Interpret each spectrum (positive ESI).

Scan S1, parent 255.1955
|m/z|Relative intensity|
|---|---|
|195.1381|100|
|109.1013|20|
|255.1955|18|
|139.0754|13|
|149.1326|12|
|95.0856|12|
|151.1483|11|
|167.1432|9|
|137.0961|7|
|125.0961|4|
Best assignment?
Ion formula C15H27O3+; adduct and structure open. Estimated probability 1.00. Eluted at 506 s.
Annotated peaks: 95.0856 C7H11+; 109.1013 C8H13+; 125.0961 C8H13O+; 137.0961 C9H13O+; 139.0754 C8H11O2+; 149.1326 C11H17+; 151.1483 C11H19+; 167.1432 C11H19O+ (C4H8O2 lost); 195.1381 C12H19O2+ (C3H8O lost); 255.1955 precursor

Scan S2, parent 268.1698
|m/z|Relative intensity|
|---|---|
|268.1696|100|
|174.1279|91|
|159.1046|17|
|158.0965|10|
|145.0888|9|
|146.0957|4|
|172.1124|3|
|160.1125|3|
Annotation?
Ion C18H22NO+, likely [M+H]+ of C18H21NO; structure open. Estimated probability 0.91. Eluted at 526 s.
Annotated peaks: 146.0957 C10H12N+; 158.0965 C11H12N+; 159.1046 C11H13N+•; 174.1279 C12H16N+ (C6H6O lost); 268.1696 precursor

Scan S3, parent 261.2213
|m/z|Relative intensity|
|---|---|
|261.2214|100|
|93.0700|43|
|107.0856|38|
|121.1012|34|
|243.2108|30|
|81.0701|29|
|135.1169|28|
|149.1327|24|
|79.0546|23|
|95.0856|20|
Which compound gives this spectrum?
Ion formula C18H29O+; adduct and structure open. Estimated probability 1.00. Eluted at 615 s.
Annotated peaks: 79.0546 C6H7+; 81.0701 C6H9+; 93.0700 C7H9+; 95.0856 C7H11+; 107.0856 C8H11+; 121.1012 C9H13+; 135.1169 C10H15+; 149.1327 C11H17+; 243.2108 C18H27+ (H2O lost); 261.2214 precursor

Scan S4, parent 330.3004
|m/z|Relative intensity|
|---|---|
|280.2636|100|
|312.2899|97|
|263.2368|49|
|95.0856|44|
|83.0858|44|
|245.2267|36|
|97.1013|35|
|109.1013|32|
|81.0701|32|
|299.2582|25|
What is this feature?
Ion formula C19H40NO3+; adduct and structure open. Class: Fatty Acyls. Estimated probability 0.99. Eluted at 599 s.
Annotated peaks: 81.0701 C6H9+; 83.0858 C6H11+; 95.0856 C7H11+; 97.1013 C7H13+; 109.1013 C8H13+; 245.2267 C18H29+ (CH11NO3 lost); 263.2368 C18H31O+ (CH9NO2 lost); 280.2636 C18H34NO+ (CH6O2 lost); 299.2582 C18H35O3+ (CH5N lost); 312.2899 C19H38NO2+ (H2O lost)

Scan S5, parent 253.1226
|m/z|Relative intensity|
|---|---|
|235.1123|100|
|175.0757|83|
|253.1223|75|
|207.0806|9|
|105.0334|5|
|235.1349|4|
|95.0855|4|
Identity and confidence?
Ion C17H17O2+, likely [M+H]+ of C17H16O2; structure open. Estimated probability 0.97. Eluted at 588 s.
Annotated peaks: 105.0334 C7H5O+; 175.0757 C11H11O2+ (C6H6 lost); 207.0806 C15H11O+ (C2H6O lost); 235.1123 C17H15O+ (H2O lost); 253.1223 precursor

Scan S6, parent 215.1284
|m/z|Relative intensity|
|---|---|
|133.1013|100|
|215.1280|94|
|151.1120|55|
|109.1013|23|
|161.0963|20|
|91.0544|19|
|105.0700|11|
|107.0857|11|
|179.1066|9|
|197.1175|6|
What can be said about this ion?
Level 3: C11H18O4 | [M+H]+ | 2-Undecenedioic acid or isomer | O=C(O)C=CCCCCCCCC(=O)O. Eluted at 358 s.
Annotated peaks: 91.0544 C7H7+; 105.0700 C8H9+; 107.0857 C8H11+; 109.1013 C8H13+; 133.1013 C10H13+ (CH6O4 lost); 151.1120 C10H15O+ (CH2O2 + H2O lost); 215.1280 precursor

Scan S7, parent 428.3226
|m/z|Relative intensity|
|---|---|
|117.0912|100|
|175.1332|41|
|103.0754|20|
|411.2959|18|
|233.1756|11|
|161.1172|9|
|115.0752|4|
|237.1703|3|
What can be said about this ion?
Ion C20H46NO8+, likely [M+NH4]+ of C20H42O8; structure open. Class: Glycerolipids. Estimated probability 0.92. Eluted at 384 s.
Annotated peaks: 103.0754 C5H11O2+; 117.0912 C6H13O2+; 161.1172 C8H17O3+; 175.1332 C9H19O3+; 233.1756 C12H25O4+; 411.2959 C20H43O8+ (NH3 lost)

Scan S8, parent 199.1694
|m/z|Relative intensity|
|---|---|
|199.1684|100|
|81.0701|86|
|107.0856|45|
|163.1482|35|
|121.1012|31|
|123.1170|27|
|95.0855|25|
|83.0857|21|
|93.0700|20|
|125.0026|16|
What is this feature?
Ion formula C12H23O2+; adduct and structure open. Estimated probability 1.00. Eluted at 521 s.
Annotated peaks: 81.0701 C6H9+; 83.0857 C6H11+; 93.0700 C7H9+; 95.0855 C7H11+; 107.0856 C8H11+ (C4H12O2 lost); 121.1012 C9H13+ (C3H10O2 lost); 123.1170 C9H15+ (C3H8O2 lost); 163.1482 C12H19+ (2 H2O lost); 199.1684 precursor

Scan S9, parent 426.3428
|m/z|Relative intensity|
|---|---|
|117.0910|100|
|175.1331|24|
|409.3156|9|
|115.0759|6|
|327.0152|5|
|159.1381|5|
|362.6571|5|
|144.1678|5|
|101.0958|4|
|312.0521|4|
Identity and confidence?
Ion C21H48NO7+, likely [M+NH4]+ of C21H44O7; structure open. Estimated probability 0.96. Eluted at 566 s.
Possible structures for C21H44O7 [M+NH4]+ (probability): CC(O)COC(C)COC(C)COC(C)COC(C)COC(C)COC(C)C (in silico), p=14%; CC(C)OC(C)COC(C)COC(C)COC(C)COC(C)COC(C)CO, p=6%; CCCOCC(C)OCC(C)OCC(C)OCC(C)OCC(C)OCC(C)O (in silico), p=5%; CCCOC(C)COC(C)COC(C)COC(C)COC(C)COC(C)CO (in silico), p=3%; not listed, p=72%
Annotated peaks: 101.0958 C6H13O+; 115.0759 C6H11O2+; 117.0910 C6H13O2+; 159.1381 C9H19O2+; 175.1331 C9H19O3+; 409.3156 C21H45O7+ (NH3 lost)

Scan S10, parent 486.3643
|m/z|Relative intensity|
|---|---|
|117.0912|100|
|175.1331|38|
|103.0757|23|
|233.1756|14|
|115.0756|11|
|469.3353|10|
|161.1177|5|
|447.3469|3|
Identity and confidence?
Ion C23H52NO9+, likely [M+NH4]+ of C23H48O9; structure open. Estimated probability 0.98. Eluted at 428 s.
Possible structures for C23H48O9 [M+NH4]+ (probability): CC(O)COC(C)COC(C)COC(C)COC(C)COC(C)COC(C)COCCO (in silico), p=9%; CC(CO)OCC(C)OCC(C)OCC(C)OCC(C)OCC(C)OCC(C)OCCO (in silico), p=6%; not listed, p=85%
Annotated peaks: 103.0757 C5H11O2+; 115.0756 C6H11O2+; 117.0912 C6H13O2+; 161.1177 C8H17O3+; 175.1331 C9H19O3+; 233.1756 C12H25O4+

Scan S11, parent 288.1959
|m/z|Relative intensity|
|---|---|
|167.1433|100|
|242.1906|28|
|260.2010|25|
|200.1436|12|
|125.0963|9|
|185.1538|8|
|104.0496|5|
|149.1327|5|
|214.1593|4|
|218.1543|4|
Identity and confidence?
Ion formula C18H26NO2+; adduct and structure open. Estimated probability 0.99. Eluted at 594 s.
Annotated peaks: 104.0496 C7H6N+; 125.0963 C8H13O+; 149.1327 C11H17+; 167.1433 C11H19O+; 185.1538 C11H21O2+; 200.1436 C14H18N+ (C4H8O2 lost); 214.1593 C15H20N+ (C3H6O2 lost); 218.1543 C14H20NO+ (C4H6O lost); 242.1906 C17H24N+ (CH2O2 lost); 260.2010 C17H26NO+ (CO lost)

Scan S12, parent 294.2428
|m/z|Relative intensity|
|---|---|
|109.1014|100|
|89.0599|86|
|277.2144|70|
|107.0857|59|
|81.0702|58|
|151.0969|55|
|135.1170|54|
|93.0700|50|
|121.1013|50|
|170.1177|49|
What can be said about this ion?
Ion formula C18H32NO2+; adduct and structure open. Estimated probability 0.98. Eluted at 600 s.
Annotated peaks: 81.0702 C6H9+; 93.0700 C7H9+; 107.0857 C8H11+; 109.1014 C8H13+; 121.1013 C9H13+; 135.1170 C10H15+; 170.1177 C9H16NO2+

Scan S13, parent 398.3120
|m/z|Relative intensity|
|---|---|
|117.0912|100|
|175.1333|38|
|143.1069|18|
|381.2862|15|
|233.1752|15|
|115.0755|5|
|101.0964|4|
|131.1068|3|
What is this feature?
Ion C19H44NO7+, likely [M+NH4]+ of C19H40O7; structure open. Estimated probability 0.98. Eluted at 448 s.
Possible structures for C19H40O7 [M+NH4]+ (probability): COCC(C)OCC(C)OCC(C)OCC(C)OCC(C)OCC(C)O, p=24%; COC(C)COC(C)COC(C)COC(C)COC(C)COC(C)CO, p=19%; COCCCOCCCOCCCOCCCOCCCOCCCO, p=3%; not listed, p=54%
Annotated peaks: 115.0755 C6H11O2+; 117.0912 C6H13O2+; 143.1069 C8H15O2+; 175.1333 C9H19O3+; 381.2862 C19H41O7+ (NH3 lost)

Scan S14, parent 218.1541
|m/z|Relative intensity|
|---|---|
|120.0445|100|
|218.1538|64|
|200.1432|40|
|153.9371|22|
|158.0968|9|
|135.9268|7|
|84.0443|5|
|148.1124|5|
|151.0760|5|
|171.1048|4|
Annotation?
Ion formula C14H20NO+; adduct and structure open. Estimated probability 0.99. Eluted at 579 s.
Annotated peaks: 84.0443 C4H6NO+; 120.0445 C7H6NO+ (C7H14 lost); 148.1124 C10H14N+ (C4H6O lost); 158.0968 C11H12N+ (C3H8O lost); 200.1432 C14H18N+ (H2O lost); 218.1538 precursor

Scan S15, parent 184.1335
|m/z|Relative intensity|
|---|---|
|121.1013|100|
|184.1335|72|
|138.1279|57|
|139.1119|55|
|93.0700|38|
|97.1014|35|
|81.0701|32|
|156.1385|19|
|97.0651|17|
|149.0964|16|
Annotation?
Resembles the [M+H-H2O]+ spectrum of Sebacic acid (O=C(O)CCCCCCCCC(=O)O, m/z 185.1172); the precursor differs by +HN -O. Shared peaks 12, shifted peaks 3. Ion formula C10H18NO2+. The formula is firmer than the structure. Eluted at 390 s.
Annotated peaks: 81.0701 C6H9+; 93.0700 C7H9+ (C3H9NO2 lost); 97.0651 C6H9O+ (C4H9NO lost); 97.1014 C7H13+ (C3H5NO2 lost); 121.1013 C9H13+ (CH5NO2 lost); 138.1279 C9H16N+ (CH2O2 lost); 139.1119 C9H15O+ (CH3NO lost); 149.0964 C10H13O+ (H2O + NH3 lost); 156.1385 C9H18NO+ (CO lost); 184.1335 precursor

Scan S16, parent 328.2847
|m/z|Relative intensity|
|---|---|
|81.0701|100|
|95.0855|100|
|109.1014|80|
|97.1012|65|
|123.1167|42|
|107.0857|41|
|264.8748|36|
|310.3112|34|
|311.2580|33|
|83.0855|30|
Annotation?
Ion formula C19H38NO3+; adduct and structure open. Estimated probability 0.99. Eluted at 624 s.
Annotated peaks: 81.0701 C6H9+; 83.0855 C6H11+; 95.0855 C7H11+; 97.1012 C7H13+; 107.0857 C8H11+; 109.1014 C8H13+; 123.1167 C9H15+; 311.2580 C19H35O3+ (NH3 lost)

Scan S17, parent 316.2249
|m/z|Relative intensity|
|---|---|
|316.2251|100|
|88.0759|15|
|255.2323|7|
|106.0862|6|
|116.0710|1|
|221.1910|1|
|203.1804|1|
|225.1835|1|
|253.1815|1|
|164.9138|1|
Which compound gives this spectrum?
Ion formula C18H31NNaO2+; adduct and structure open. This ion alone may not settle the call. Estimated probability 0.98. Eluted at 589 s.
Annotated peaks: 88.0759 C4H10NO+; 106.0862 C4H12NO2+; 116.0710 C5H10NO2+; 203.1804 C15H23+; 221.1910 C15H25O+ (C3H6NNaO lost); 225.1835 C12H26NaO2+ (C6H5N lost); 316.2251 precursor

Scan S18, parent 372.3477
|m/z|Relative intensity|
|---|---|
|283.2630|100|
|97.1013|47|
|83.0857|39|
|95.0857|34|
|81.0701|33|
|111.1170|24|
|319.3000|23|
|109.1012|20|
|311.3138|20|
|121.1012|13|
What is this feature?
Ion formula C22H46NO3+; adduct and structure open. Estimated probability 0.94. Eluted at 629 s.
Annotated peaks: 81.0701 C6H9+; 83.0857 C6H11+; 95.0857 C7H11+; 97.1013 C7H13+; 109.1012 C8H13+; 111.1170 C8H15+; 121.1012 C9H13+; 283.2630 C18H35O2+ (C4H11NO lost); 319.3000 C22H39O+ (2 H2O + NH3 lost)

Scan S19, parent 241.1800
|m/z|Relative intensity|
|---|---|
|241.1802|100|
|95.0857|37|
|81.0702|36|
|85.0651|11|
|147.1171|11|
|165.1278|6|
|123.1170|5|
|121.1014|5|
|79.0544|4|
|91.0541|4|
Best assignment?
Ion formula C14H25O3+; adduct and structure open. Estimated probability 0.98. Eluted at 452 s.
Annotated peaks: 79.0544 C6H7+; 81.0702 C6H9+; 85.0651 C5H9O+; 91.0541 C7H7+; 95.0857 C7H11+; 121.1014 C9H13+; 123.1170 C9H15+; 147.1171 C11H15+ (C3H10O3 lost); 165.1278 C11H17O+ (C3H8O2 lost); 241.1802 precursor

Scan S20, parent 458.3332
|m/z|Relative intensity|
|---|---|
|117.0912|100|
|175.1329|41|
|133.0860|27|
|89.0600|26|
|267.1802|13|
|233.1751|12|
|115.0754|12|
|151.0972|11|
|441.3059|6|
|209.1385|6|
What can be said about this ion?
Ion C21H48NO9+, likely [M+NH4]+ of C21H44O9; structure open. Estimated probability 0.95. Eluted at 360 s.
Possible structures for C21H44O9 [M+NH4]+ (probability): CC(CO)OCC(C)OCC(C)OCC(C)OCC(C)OCC(C)OCC(O)CO, p=15%; CC(O)COC(C)COC(C)COC(C)COC(C)COC(C)COCC(O)CO, p=6%; not listed, p=79%
Annotated peaks: 89.0600 C4H9O2+; 115.0754 C6H11O2+; 117.0912 C6H13O2+; 133.0860 C6H13O3+; 151.0972 C6H15O4+; 175.1329 C9H19O3+; 209.1385 C9H21O5+; 233.1751 C12H25O4+; 267.1802 C12H27O6+; 441.3059 C21H45O9+ (NH3 lost)

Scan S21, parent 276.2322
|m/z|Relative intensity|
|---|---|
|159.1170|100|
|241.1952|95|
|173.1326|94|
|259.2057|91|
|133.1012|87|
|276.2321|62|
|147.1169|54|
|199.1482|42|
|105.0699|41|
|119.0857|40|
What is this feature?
Ion formula C18H30NO+; adduct and structure open. Estimated probability 0.99. Eluted at 624 s.
Annotated peaks: 105.0699 C8H9+; 119.0857 C9H11+; 133.1012 C10H13+; 147.1169 C11H15+; 159.1170 C12H15+; 173.1326 C13H17+; 199.1482 C15H19+ (C3H11NO lost); 241.1952 C18H25+ (H2O + NH3 lost); 259.2057 C18H27O+ (NH3 lost); 276.2321 precursor

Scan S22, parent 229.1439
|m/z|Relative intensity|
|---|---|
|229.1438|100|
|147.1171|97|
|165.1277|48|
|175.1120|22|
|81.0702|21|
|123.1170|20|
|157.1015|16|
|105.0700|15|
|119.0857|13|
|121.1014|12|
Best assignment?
Tentative: FA 12:2;O2 (C12H20O4, [M+H]+). Eluted at 414 s.
Annotated peaks: 81.0702 C6H9+; 105.0700 C8H9+; 119.0857 C9H11+; 121.1014 C9H13+; 123.1170 C9H15+; 147.1171 C11H15+ (CH6O4 lost); 157.1015 C12H13+ (H8O4 lost); 165.1277 C11H17O+ (CH2O2 + H2O lost); 175.1120 C12H15O+ (3 H2O lost); 229.1438 precursor

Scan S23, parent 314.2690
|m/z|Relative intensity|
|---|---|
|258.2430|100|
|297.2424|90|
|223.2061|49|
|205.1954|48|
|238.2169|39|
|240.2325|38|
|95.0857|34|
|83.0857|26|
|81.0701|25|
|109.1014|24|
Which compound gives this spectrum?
Ion formula C18H36NO3+; adduct and structure open. Estimated probability 1.00. Eluted at 604 s.
Annotated peaks: 81.0701 C6H9+; 83.0857 C6H11+; 95.0857 C7H11+; 109.1014 C8H13+; 205.1954 C15H25+; 223.2061 C15H27O+ (C3H9NO2 lost); 238.2169 C15H28NO+ (C3H8O2 lost); 240.2325 C15H30NO+ (C3H6O2 lost); 258.2430 C15H32NO2+ (C3H4O lost); 297.2424 C18H33O3+ (NH3 lost)

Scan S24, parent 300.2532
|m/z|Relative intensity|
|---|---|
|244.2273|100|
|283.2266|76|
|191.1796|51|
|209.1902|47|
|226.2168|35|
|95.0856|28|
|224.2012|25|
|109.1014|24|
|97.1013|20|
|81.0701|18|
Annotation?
Ion formula C17H34NO3+; adduct and structure open. Estimated probability 0.90. Eluted at 584 s.
Annotated peaks: 81.0701 C6H9+; 95.0856 C7H11+; 97.1013 C7H13+; 109.1014 C8H13+; 191.1796 C14H23+; 209.1902 C14H25O+ (C3H9NO2 lost); 224.2012 C14H26NO+ (C3H8O2 lost); 226.2168 C14H28NO+ (C3H6O2 lost); 244.2273 C14H30NO2+ (C3H4O lost); 283.2266 C17H31O3+ (NH3 lost)

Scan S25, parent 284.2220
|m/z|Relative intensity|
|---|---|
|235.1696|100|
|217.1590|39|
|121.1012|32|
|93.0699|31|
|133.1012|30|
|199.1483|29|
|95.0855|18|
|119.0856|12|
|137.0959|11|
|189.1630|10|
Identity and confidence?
Ion C16H30NO3+, likely [M+NH4]+ of C16H26O3; structure open. Estimated probability 0.79. Eluted at 577 s.
Annotated peaks: 93.0699 C7H9+; 95.0855 C7H11+; 119.0856 C9H11+; 121.1012 C9H13+; 133.1012 C10H13+; 137.0959 C9H13O+; 189.1630 C14H21+ (C2H9NO3 lost); 199.1483 C15H19+ (CH11NO3 lost); 217.1590 C15H21O+ (CH9NO2 lost); 235.1696 C15H23O2+ (CH7NO lost)

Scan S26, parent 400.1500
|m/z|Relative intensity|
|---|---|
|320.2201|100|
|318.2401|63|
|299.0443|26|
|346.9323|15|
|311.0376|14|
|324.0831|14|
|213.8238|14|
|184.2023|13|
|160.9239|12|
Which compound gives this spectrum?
No confident match or formula. Eluted at 598 s.

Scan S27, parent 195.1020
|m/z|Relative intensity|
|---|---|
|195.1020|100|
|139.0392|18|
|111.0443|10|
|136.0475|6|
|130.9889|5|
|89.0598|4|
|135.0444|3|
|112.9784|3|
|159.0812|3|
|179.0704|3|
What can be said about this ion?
Ion C11H15O3+, likely [M+H]+ of C11H14O3; structure open. Estimated probability 0.92. Eluted at 402 s.
Annotated peaks: 111.0443 C6H7O2+ (C5H8O lost); 135.0444 C8H7O2+ (C3H8O lost); 139.0392 C7H7O3+ (C4H8 lost); 159.0812 C11H11O+ (2 H2O lost); 179.0704 C10H11O3+ (CH4 lost); 195.1020 precursor

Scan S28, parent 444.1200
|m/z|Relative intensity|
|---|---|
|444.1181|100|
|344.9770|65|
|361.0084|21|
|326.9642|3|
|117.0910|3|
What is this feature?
Unassigned. Eluted at 427 s.

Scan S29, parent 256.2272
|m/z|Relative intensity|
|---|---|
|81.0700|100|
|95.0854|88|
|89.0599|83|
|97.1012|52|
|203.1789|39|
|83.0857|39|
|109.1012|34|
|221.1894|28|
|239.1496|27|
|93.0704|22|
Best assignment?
Ion C15H30NO2+, likely [M+NH4]+ of C15H26O2; structure open. Estimated probability 0.77. Eluted at 609 s.
Annotated peaks: 81.0700 C6H9+; 83.0857 C6H11+; 93.0704 C7H9+; 95.0854 C7H11+; 97.1012 C7H13+; 109.1012 C8H13+; 203.1789 C15H23+ (2 H2O + NH3 lost); 221.1894 C15H25O+ (H2O + NH3 lost)

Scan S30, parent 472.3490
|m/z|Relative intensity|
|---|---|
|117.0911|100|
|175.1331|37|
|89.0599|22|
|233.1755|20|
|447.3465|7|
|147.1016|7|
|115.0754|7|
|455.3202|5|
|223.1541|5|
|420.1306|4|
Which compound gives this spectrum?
Ion C22H50NO9+, likely [M+NH4]+ of C22H46O9; structure open. Class: Organooxygen compounds. Estimated probability 0.99. Eluted at 393 s.
Possible structures for C22H46O9 [M+NH4]+ (probability): CC(CO)OCC(C)OCC(C)OCC(C)OCC(C)OCC(C)OCCOCCO (in silico), p=9%; COCC(O)COC(C)COC(C)COC(C)COC(C)COC(C)COC(C)CO, p=4%; not listed, p=87%
Annotated peaks: 89.0599 C4H9O2+; 115.0754 C6H11O2+; 117.0911 C6H13O2+; 147.1016 C7H15O3+; 175.1331 C9H19O3+; 223.1541 C10H23O5+; 233.1755 C12H25O4+; 455.3202 C22H47O9+ (NH3 lost)

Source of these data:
Source given for the study: environmental samples
Acquired on: Q Exactive
Sample: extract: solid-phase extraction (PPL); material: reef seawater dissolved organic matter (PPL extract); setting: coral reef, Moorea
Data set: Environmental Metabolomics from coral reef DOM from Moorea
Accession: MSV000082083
